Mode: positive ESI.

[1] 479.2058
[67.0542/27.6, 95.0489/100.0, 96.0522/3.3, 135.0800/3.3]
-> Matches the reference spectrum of bisorbibutenolide. Formula C28H32O8, ion [M+H-H2O]+, structure CC=CC=CC(=O)C1C(C2(C)OC(=O)C(C)=C2O)C2C(=C(O)C=CC=CC)C(=O)C1(C)C(=O)C2(C)O. Belongs to Organoheterocyclic compounds > Dihydrofurans. Eluted at 5.6 min.

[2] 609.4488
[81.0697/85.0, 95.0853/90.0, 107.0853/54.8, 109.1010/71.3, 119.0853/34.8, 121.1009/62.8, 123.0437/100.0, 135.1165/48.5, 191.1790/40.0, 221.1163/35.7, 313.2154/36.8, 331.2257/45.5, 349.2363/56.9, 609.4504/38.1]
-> Best formula C39H60O5 as [M+H]+; not identified further. Eluted at 10.0 min.

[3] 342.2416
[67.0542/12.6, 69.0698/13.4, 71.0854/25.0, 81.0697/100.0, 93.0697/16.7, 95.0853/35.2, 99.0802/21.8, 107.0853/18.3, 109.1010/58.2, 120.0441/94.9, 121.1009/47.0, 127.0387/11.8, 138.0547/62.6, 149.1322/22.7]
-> Ion formula C22H32NO2+; adduct and structure open. Likely class: Prenol lipids. Confidence 1.00. Eluted at 8.3 min.

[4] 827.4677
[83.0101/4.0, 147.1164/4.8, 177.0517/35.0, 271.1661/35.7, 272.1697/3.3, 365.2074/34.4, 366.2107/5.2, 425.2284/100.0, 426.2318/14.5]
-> Ion formula C48H68NaO10+; adduct and structure open. Confidence 0.95. Eluted at 6.7 min.

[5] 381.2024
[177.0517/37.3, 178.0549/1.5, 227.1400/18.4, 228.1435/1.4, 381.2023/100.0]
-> Likely formula C22H30O4 ([M+Na]+, ion C22H30NaO4+). Confidence 0.99. Eluted at 6.0 min.

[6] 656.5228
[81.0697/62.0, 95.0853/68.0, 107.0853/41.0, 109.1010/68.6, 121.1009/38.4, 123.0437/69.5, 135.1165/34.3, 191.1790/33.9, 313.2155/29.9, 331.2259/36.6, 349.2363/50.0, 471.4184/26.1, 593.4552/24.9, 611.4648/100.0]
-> Ion formula C41H70NO5+; adduct and structure open. This ion alone may not settle the call. Confidence 0.91. Eluted at 9.8 min.

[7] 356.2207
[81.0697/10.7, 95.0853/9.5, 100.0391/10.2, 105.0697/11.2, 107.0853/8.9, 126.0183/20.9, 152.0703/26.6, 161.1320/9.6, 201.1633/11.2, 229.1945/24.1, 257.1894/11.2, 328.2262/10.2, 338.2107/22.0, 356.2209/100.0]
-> Ion formula probably C22H30NO3+. Confidence 0.76. Eluted at 7.3 min.

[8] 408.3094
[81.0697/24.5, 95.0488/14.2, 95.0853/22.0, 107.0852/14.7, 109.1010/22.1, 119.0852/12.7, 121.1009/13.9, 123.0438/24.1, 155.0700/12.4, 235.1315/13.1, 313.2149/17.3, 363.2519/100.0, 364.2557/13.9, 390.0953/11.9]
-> Ion formula probably C24H42NO4+. Confidence 0.81. Eluted at 6.0 min.

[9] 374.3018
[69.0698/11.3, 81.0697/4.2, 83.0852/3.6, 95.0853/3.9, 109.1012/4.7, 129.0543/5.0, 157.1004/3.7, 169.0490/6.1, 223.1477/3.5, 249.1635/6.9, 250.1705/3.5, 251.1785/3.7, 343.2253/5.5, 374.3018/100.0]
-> Ion formula C22H41NNaO2+; adduct and structure open. This ion alone may not settle the call. Confidence 0.98. Eluted at 7.7 min.

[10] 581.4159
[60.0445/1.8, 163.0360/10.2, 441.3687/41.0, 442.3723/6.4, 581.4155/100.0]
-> Ion formula C35H58NaO5+; adduct and structure open. This ion alone may not settle the call. Confidence 0.97. Eluted at 10.3 min.

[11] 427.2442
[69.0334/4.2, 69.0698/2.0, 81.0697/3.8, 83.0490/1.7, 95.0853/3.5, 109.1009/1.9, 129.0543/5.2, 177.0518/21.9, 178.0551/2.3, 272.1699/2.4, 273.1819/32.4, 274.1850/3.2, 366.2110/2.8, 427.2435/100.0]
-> Likely formula C24H36O5 ([M+Na]+, ion C24H36NaO5+). Confidence 0.95. Eluted at 6.8 min.

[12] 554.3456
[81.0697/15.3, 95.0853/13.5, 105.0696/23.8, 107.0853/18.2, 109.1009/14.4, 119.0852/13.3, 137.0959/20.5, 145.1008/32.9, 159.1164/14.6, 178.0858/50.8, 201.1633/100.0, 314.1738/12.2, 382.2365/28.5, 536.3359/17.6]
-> The ion is best explained as C33H48NO6+. Eluted at 8.6 min.

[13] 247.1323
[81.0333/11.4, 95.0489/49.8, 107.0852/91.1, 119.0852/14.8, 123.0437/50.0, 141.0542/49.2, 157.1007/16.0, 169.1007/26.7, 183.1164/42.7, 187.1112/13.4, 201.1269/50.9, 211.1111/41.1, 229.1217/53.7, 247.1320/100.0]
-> Ion formula C15H19O3+; adduct and structure open. Confidence 1.00. Eluted at 5.4 min.

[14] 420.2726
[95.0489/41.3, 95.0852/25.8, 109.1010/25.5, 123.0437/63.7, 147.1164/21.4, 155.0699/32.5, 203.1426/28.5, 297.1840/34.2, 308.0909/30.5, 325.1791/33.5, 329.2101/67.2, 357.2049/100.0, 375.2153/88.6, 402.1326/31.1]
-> Likely formula C24H34O5 ([M+NH4]+, ion C24H38NO5+). Confidence 0.92. Eluted at 5.6 min.

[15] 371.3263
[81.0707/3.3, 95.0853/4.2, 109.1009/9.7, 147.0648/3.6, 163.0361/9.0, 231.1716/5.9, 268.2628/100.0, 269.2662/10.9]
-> Tentative: Myristamidopropyl betaine (C21H43N2O3, [M]+), CCCCCCCCCCCCCC(=O)NCCC[N+](C)(C)CC(=O)O, or a close isomer. The spectrum does not place double bonds or branches. Eluted at 5.8 min.

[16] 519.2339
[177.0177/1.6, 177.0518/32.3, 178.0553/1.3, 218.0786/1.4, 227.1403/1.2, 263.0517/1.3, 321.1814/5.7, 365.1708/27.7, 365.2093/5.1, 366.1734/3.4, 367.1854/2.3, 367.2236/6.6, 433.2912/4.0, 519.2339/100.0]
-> Likely formula C29H36O7 ([M+Na]+, ion C29H36NaO7+). Confidence 0.95. Eluted at 6.7 min.

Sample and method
Organism or sample type: Alternaria
Acquired on: Q Exactive
Study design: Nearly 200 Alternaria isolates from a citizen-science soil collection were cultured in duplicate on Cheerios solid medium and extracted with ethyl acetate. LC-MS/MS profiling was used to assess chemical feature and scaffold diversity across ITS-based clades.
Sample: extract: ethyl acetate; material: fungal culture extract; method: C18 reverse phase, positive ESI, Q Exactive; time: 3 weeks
Study: Chemical and Genetic Fungal Diversity
Tags: LCMS, ALTERNARIA
